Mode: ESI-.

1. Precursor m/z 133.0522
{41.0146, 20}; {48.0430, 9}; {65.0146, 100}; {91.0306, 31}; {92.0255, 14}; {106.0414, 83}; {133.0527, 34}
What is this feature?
The ion is C6H5N4-. Estimated probability 1.00. Elutes at 0.4 min. Energy setting: 77.
Peaks: 133.0527 = precursor; 106.0414 = C5H4N3- (loss of HCN); 92.0255 = C4H2N3- (loss of C2H3N); 91.0306 = C5H3N2- (loss of CH2N2); 65.0146 = C3HN2- (loss of C3H4N2)

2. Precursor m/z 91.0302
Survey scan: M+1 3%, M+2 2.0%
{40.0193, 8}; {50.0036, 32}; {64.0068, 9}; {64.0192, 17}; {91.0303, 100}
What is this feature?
The ion is C5H3N2-. Estimated probability 1.00. Elutes at 0.5 min. Energy setting: 77.
Peaks: 91.0303 = precursor; 64.0192 = C4H2N- (loss of HCN); 64.0068 = C3N2-•; 50.0036 = C3N- (loss of C2H3N)

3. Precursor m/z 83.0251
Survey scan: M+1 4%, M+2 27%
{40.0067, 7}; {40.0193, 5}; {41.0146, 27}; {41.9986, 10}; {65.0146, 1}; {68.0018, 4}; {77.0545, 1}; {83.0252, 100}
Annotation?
Likely formula C3H4N2O ([M-H]-, ion C3H3N2O-). Estimated probability 0.98. Elutes at 0.6 min. Energy setting: 77.
Peaks: 83.0252 = precursor; 68.0018 = C2N2O-•; 65.0146 = C3HN2- (loss of H2O); 41.9986 = CNO- (loss of C2H3N); 40.0193 = C2H2N- (loss of HNCO)
Structure candidates for C3H4N2O [M-H]-, most likely first: N-cyanoacetamide, CC(=O)NC#N (25%); not listed (75%)

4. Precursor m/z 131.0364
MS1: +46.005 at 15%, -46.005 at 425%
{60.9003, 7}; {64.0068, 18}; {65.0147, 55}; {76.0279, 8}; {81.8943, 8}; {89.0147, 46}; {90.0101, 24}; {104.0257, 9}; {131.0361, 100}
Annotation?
The ion is C6H3N4-. Class: Organonitrogen compounds. Estimated probability 1.00. Elutes at 0.5 min. Energy setting: 77.
Peaks: 131.0361 = precursor; 90.0101 = C4N3- (loss of C2H3N); 65.0147 = C3HN2- (loss of C3H2N2); 64.0068 = C3N2-•

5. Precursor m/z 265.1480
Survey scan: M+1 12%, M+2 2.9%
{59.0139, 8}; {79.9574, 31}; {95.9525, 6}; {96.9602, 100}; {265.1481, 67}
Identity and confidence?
Dodecyl sulfate, CCCCCCCCCCCCOS(=O)(=O)O or a close isomer (C12H26O4S, [M-H]-). Class: Organic sulfuric acids and derivatives. Estimated probability 0.91. Elutes at 0.7 min. Energy setting: 77.
Peaks: 265.1481 = precursor; 96.9602 = HO4S-; 59.0139 = C2H3O2-
Structure candidates for C12H26O4S [M-H]-, most likely first: Dodecyl sulfate, CCCCCCCCCCCCOS(=O)(=O)O (91%); not listed (9%)

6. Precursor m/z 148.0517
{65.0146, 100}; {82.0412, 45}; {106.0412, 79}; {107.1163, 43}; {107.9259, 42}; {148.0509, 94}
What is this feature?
Likely formula C7H7N3O ([M-H]-, ion C7H6N3O-). Estimated probability 0.90. Elutes at 0.6 min. Energy setting: 77.
Peaks: 148.0509 = precursor; 106.0412 = C5H4N3- (loss of C2H2O); 82.0412 = C3H4N3- (loss of C4H2O); 65.0146 = C3HN2- (loss of C4H5NO)
Structure candidates for C7H7N3O [M-H]-, most likely first: 1-imidazo[1,2-b]pyrazol-5-ylethanone, CC(=O)n1ccc2nccn21 (14%); 7-methyl-4H-pyrazolo[1,5-a]pyrimidin-5-one, Cc1cc(=O)[nH]c2ccnn12 (4%); 7-methyl-8H-imidazo[1,2-a]pyrimidin-5-one, Cc1cc(=O)n2ccnc2[nH]1 (4%); not listed (78%)

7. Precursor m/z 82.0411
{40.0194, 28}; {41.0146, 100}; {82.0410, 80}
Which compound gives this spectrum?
The ion is C3H4N3-. Estimated probability 1.00. Elutes at 0.5 min. Energy setting: 77.
Peaks: 82.0410 = precursor; 40.0194 = C2H2N- (loss of CH2N2)

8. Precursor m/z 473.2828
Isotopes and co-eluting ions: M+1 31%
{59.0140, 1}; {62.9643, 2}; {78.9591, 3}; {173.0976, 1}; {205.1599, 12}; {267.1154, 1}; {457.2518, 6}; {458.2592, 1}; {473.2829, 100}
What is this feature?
Likely formula C28H43O4P ([M-H]-, ion C28H42O4P-). Class: Organic phosphoric acids and derivatives. Estimated probability 0.96. Elutes at 0.7 min. Energy setting: 77.
Peaks: 473.2829 = precursor; 458.2592 = C27H39O4P-•; 457.2518 = C27H38O4P- (loss of CH4); 267.1154 = C14H20O3P-; 205.1599 = C14H21O-; 173.0976 = C12H13O-; 78.9591 = O3P-
Structure candidates for C28H43O4P [M-H]-, most likely first: bis(2,4-ditert-butylphenyl) hydrogen phosphate, CC(C)(C)c1ccc(OP(=O)(O)Oc2ccc(C(C)(C)C)cc2C(C)(C)C)c(C(C)(C)C)c1 (46%); bis(3,5-ditert-butyl-4-hydroxyphenyl)phosphinic acid, CC(C)(C)c1cc(P(=O)(O)c2cc(C(C)(C)C)c(O)c(C(C)(C)C)c2)cc(C(C)(C)C)c1O (9%); CC(C)(C)CC(C)(C)c1ccc(OP(=O)(O)Oc2ccc(C(C)(C)CC(C)(C)C)cc2)cc1 (6%); bis(3,5-ditert-butylphenyl) hydrogen phosphate, CC(C)(C)c1cc(OP(=O)(O)Oc2cc(C(C)(C)C)cc(C(C)(C)C)c2)cc(C(C)(C)C)c1 (3%); not listed (36%)

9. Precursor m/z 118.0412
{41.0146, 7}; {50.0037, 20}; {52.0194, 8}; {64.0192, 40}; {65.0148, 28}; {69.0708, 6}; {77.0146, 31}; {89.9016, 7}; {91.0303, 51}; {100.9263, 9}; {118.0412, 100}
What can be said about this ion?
Likely formula C6H5N3 ([M-H]-, ion C6H4N3-). Estimated probability 0.97. Elutes at 0.4 min. Energy setting: 77.
Peaks: 118.0412 = precursor; 91.0303 = C5H3N2- (loss of HCN); 77.0146 = C4HN2- (loss of C2H3N); 65.0148 = C3HN2- (loss of C3H3N); 64.0192 = C4H2N- (loss of C2H2N2); 52.0194 = C3H2N- (loss of C3H2N2); 50.0037 = C3N- (loss of C3H4N2)
Structure candidates for C6H5N3 [M-H]-, most likely first: 5H-pyrrolo[2,3-b]pyrazine, c1cnc2[nH]ccc2n1 (7%); propane-1,1,3-tricarbonitrile, N#CCCC(C#N)C#N (5%); Pyrazolopyrimidine, c1cnc2ccnn2c1 (3%); not listed (85%)

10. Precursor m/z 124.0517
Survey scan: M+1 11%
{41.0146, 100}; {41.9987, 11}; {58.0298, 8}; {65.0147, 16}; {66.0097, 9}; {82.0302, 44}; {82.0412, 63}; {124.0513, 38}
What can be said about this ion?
The ion is C5H6N3O-. Estimated probability 1.00. Elutes at 0.7 min. Energy setting: 77.
Peaks: 124.0513 = precursor; 82.0412 = C3H4N3- (loss of C2H2O); 82.0302 = C4H4NO- (loss of CH2N2); 65.0147 = C3HN2- (loss of C2H5NO); 58.0298 = C2H4NO- (loss of C3H2N2); 41.9987 = CNO- (loss of C4H6N2)

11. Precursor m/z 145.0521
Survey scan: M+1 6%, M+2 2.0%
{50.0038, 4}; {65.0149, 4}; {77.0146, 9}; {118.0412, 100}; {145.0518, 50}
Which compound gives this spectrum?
Likely formula C7H6N4 ([M-H]-, ion C7H5N4-). Estimated probability 0.99. Elutes at 0.5 min. Energy setting: 77.
Peaks: 145.0518 = precursor; 118.0412 = C6H4N3- (loss of HCN); 77.0146 = C4HN2- (loss of C3H4N2); 65.0149 = C3HN2- (loss of C4H4N2); 50.0038 = C3N- (loss of C4H5N3)

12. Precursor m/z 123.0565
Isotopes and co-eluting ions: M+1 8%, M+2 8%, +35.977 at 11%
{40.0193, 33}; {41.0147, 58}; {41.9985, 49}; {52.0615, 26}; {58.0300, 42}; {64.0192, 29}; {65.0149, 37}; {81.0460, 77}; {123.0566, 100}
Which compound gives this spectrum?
The ion is C6H7N2O-. Estimated probability 1.00. Elutes at 0.5 min. Energy setting: 77.
Peaks: 123.0566 = precursor; 81.0460 = C4H5N2- (loss of C2H2O); 65.0149 = C3HN2- (loss of C3H6O); 64.0192 = C4H2N- (loss of C2H5NO); 58.0300 = C2H4NO- (loss of C4H3N); 41.9985 = CNO- (loss of C5H7N); 40.0193 = C2H2N- (loss of C4H5NO)

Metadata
Species: Escherichia coli
Instrument: Thermo Orbitrap Exploris 240
Preparation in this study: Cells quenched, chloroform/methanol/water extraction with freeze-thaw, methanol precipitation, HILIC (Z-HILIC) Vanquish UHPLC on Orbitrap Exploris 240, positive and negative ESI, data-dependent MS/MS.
Material: bacterial cell pellet
Time: 0 h
Dose: 4x MIC
Strain: clinical isolate
Data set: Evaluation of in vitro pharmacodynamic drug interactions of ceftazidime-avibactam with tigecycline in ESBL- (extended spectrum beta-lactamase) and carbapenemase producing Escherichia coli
